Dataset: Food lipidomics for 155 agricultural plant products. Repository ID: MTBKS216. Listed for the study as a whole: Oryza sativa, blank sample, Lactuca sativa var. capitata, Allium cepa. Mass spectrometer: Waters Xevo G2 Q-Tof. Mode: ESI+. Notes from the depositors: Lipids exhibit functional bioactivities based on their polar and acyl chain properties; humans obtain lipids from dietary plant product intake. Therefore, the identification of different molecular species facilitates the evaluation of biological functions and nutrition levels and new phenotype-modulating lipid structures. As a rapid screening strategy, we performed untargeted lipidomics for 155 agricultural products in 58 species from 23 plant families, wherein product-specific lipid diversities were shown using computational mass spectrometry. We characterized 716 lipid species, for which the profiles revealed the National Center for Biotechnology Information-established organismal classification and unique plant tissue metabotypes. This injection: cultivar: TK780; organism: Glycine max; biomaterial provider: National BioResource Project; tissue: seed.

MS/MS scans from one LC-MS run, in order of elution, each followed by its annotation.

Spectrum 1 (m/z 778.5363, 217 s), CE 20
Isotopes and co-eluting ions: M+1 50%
778.536;20 (C44H77NO8P+ (precursor))
185.076;5
184.073;100 (C5H15NO4P+)
C44H77NO8P+; most likely C44H76NO8P as [M+H]+. No structure assigned. (p = 0.96)

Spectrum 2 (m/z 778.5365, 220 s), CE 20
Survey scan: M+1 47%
778.537;23 (C44H77NO8P+ (precursor))
185.077;6
184.074;100 (C5H15NO4P+)
C44H77NO8P+; most likely C44H76NO8P as [M+H]+. No structure assigned. (p = 0.96)

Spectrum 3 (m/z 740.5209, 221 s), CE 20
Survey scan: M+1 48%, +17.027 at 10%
740.526;18 (C41H75NO8P+ (precursor))
308.293;2
307.288;7
307.274;15
306.278;87 (C20H36NO+)
304.267;2
185.082;5 (C9H13O4+)
184.074;100 (C5H15NO4P+)
The ion is C41H75NO8P+. Class: Glycerophospholipids. (p = 0.97)

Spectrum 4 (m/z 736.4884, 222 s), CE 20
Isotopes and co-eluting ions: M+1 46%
598.474;2
597.472;7
596.475;47
595.472;100 (C39H63O4+ (C2H8NO4P lost))
304.264;5 (C20H34NO+)
262.227;2
177.122;2
159.122;2
133.098;3
121.104;4
121.095;6
119.086;3
109.103;4
107.086;3
phosphatidylethanolamine; PE 36:6; C41H70NO8P; [M+H]+.

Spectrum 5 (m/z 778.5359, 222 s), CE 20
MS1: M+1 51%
778.532;24 (C44H77NO8P+ (precursor))
185.076;6
184.073;100 (C5H15NO4P+)
C44H77NO8P+; most likely C44H76NO8P as [M+H]+. No structure assigned. Class: Glycerophospholipids. (p = 0.96)

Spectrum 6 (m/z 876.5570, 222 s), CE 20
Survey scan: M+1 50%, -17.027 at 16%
601.508;9
600.507;49
599.502;100 (C39H67O4+)
263.234;2
149.123;2
Fragments are those of a phosphatidylinositol. Mass fits PI 36:4, C45H79O13P, as [M+NH4]+.

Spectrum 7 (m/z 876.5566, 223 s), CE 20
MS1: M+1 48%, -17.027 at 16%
619.347;3
601.508;9
600.504;54
599.500;100 (C39H67O4+)
599.442;2
339.274;2
263.236;2
PI 36:4, C45H79O13P, [M+NH4]+; phosphatidylinositol by its class-specific fragments.

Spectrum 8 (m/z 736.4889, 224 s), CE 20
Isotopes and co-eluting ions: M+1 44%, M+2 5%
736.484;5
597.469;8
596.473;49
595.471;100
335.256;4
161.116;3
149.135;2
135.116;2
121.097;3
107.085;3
phosphatidylethanolamine; PE 36:6; C41H70NO8P; [M+H]+. Sum composition; the individual chains are not resolved.

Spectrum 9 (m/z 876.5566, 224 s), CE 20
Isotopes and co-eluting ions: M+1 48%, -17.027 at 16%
601.521;6 (C39H69O4+)
601.494;2
600.506;43
600.477;10 (C34H67NO5P+)
599.503;100 (C39H67O4+)
263.243;3
phosphatidylinositol; PI 36:4; C45H79O13P; [M+NH4]+.

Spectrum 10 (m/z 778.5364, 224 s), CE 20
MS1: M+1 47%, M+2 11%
185.075;5
184.073;100 (C5H15NO4P+)
184.063;20
Lipid: PC 36:6 (C44H76NO8P, [M+H]+).

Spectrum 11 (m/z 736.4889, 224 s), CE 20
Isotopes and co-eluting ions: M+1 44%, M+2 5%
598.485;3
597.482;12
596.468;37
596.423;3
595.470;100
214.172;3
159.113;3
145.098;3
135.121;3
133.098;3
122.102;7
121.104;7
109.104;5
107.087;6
Lipid: PE 36:6 (C41H70NO8P, [M+H]+).

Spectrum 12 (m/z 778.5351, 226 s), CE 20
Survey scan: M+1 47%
778.526;23
185.081;4 (C9H13O4+)
184.074;100 (C5H15NO4P+)
183.994;2
PC 36:6, C44H76NO8P, [M+H]+; phosphatidylcholine by its class-specific fragments.

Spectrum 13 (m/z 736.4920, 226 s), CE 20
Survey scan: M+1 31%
599.161;14
597.506;16
596.478;46
595.495;27
595.469;100
335.259;9 (C21H35O3+)
317.246;5 (C21H33O2+)
305.268;5 (C17H37O4+)
159.122;8
149.103;18
145.106;14
135.113;24
121.104;22
119.079;17
Lipid: PE 36:6 (C41H70NO8P, [M+H]+). Sum composition; the individual chains are not resolved.

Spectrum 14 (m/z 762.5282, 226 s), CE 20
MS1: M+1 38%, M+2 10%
575.474;3
574.488;41
573.528;11
573.488;100 (C37H65O4+ (C3H12NO6P lost))
335.256;3
313.265;5
239.241;2
135.104;2
131.095;2
121.098;3
PG 34:3, C40H73O10P, [M+NH4]+; phosphatidylglycerol (or its isomer BMP) by its class-specific fragments. Sum composition; the individual chains are not resolved.

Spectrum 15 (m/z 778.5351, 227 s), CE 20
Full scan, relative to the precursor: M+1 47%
778.533;11 (C44H77NO8P+ (precursor))
186.979;2
185.079;4
184.074;100 (C5H15NO4P+)
184.033;2
C44H77NO8P+; most likely C44H76NO8P as [M+H]+. No structure assigned. (p = 0.92)

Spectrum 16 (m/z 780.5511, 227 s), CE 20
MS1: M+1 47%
780.550;21 (C44H79NO8P+ (precursor))
185.077;6
184.073;100 (C5H15NO4P+)
C44H79NO8P+; most likely C44H78NO8P as [M+H]+. No structure assigned. (p = 1.00)

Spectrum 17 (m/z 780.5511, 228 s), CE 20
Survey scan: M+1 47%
780.553;20 (C44H79NO8P+ (precursor))
185.078;5
184.110;2
184.074;100 (C5H15NO4P+)
C44H79NO8P+; most likely C44H78NO8P as [M+H]+. No structure assigned. Class: Glycerophospholipids. (p = 0.99)

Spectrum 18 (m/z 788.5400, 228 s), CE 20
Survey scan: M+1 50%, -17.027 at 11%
601.520;7 (C39H69O4+ (C3H10NO6P lost))
601.479;3
600.506;36
600.477;9 (C34H67NO5P+ (C8H12O5 lost))
599.505;100 (C39H67O4+ (C3H12NO6P lost))
263.241;2
163.144;4
151.113;2
137.103;2
121.100;4
phosphatidylglycerol (or its isomer BMP); PG 36:4; C42H75O10P; [M+NH4]+.

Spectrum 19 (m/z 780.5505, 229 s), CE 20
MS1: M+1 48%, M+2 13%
780.550;22 (C44H79NO8P+ (precursor))
185.077;5
184.110;3
184.074;100 (C5H15NO4P+)
Fragments are those of a phosphatidylcholine. Mass fits PC 36:5, C44H78NO8P, as [M+H]+.

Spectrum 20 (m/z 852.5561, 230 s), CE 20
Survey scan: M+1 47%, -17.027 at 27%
577.508;8
576.505;44
575.502;100 (C37H67O4+)
239.237;2
Lipid: PI 34:2 (C43H79O13P, [M+NH4]+).

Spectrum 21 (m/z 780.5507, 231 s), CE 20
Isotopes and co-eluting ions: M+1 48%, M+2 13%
780.550;22 (C44H79NO8P+ (precursor))
185.077;5
184.110;3
184.074;100 (C5H15NO4P+)
C44H79NO8P+; most likely C44H78NO8P as [M+H]+. No structure assigned. Class: Glycerophospholipids. (p = 0.99)

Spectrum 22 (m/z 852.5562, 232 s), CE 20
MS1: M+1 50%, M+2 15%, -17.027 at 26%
577.507;8
576.504;44
575.500;100 (C37H67O4+)
[M+NH4]+ of PI 34:2, C43H79O13P (rule-based lipid annotation). Sum composition; the individual chains are not resolved.

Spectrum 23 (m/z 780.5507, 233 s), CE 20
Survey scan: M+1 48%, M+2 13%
780.551;24 (C44H79NO8P+ (precursor))
185.077;6
184.110;2
184.074;100 (C5H15NO4P+)
C44H79NO8P+; most likely C44H78NO8P as [M+H]+. No structure assigned. Class: Glycerophospholipids. (p = 0.99)

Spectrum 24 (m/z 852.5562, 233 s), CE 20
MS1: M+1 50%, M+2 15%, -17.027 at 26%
577.512;7
576.505;44
575.503;100 (C37H67O4+)
Lipid: PI 34:2 (C43H79O13P, [M+NH4]+).

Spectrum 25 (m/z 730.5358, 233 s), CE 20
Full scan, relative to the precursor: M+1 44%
730.533;17 (C40H77NO8P+ (precursor))
185.079;6
184.074;100 (C5H15NO4P+)
C40H77NO8P+; most likely C40H76NO8P as [M+H]+. No structure assigned. (p = 0.94)

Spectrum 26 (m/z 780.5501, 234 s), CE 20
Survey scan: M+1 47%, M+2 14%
780.549;23 (C44H79NO8P+ (precursor))
185.077;6
184.074;100 (C5H15NO4P+)
C44H79NO8P+; most likely C44H78NO8P as [M+H]+. No structure assigned. Class: Glycerophospholipids. (p = 0.99)

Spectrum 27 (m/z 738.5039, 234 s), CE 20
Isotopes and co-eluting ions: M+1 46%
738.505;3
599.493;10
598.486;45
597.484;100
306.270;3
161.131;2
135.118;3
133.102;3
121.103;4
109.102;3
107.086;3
Lipid: PE 36:5 (C41H72NO8P, [M+H]+).

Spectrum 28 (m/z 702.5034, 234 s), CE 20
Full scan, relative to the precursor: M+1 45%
575.490;10
574.489;46
573.486;100 (C37H65O4+ (CH8NO4P lost))
239.239;3
169.024;3
123.119;2
121.103;4
109.104;3
The ion is C38H73NO8P+. Class: Glycerophospholipids. (p = 0.95)

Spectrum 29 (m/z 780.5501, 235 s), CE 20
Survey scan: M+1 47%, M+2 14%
780.550;24 (C44H79NO8P+ (precursor))
185.077;6
184.074;100 (C5H15NO4P+)
C44H79NO8P+; most likely C44H78NO8P as [M+H]+. No structure assigned. (p = 1.00)

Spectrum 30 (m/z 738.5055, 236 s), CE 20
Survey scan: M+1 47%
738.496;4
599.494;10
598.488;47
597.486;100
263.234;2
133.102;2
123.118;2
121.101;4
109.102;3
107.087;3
phosphatidylethanolamine; PE 36:5; C41H72NO8P; [M+H]+.

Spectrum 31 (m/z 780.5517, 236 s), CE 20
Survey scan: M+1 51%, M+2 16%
780.551;25 (C44H79NO8P+ (precursor))
185.077;5
184.074;100 (C5H15NO4P+)
C44H79NO8P+; most likely C44H78NO8P as [M+H]+. No structure assigned. (p = 0.95)

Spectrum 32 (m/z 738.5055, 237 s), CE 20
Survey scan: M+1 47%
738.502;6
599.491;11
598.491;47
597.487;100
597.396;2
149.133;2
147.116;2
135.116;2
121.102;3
Lipid: PE 36:5 (C41H72NO8P, [M+H]+).

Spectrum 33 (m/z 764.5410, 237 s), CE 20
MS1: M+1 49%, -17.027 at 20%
577.506;9 (C33H69O7+ (C7H10NO3P lost))
576.506;44
575.502;100 (C37H67O4+ (C3H12NO6P lost))
337.267;4
313.270;2
Fragments are those of a phosphatidylglycerol (or its isomer BMP). Mass fits PG 34:2, C40H75O10P, as [M+NH4]+.
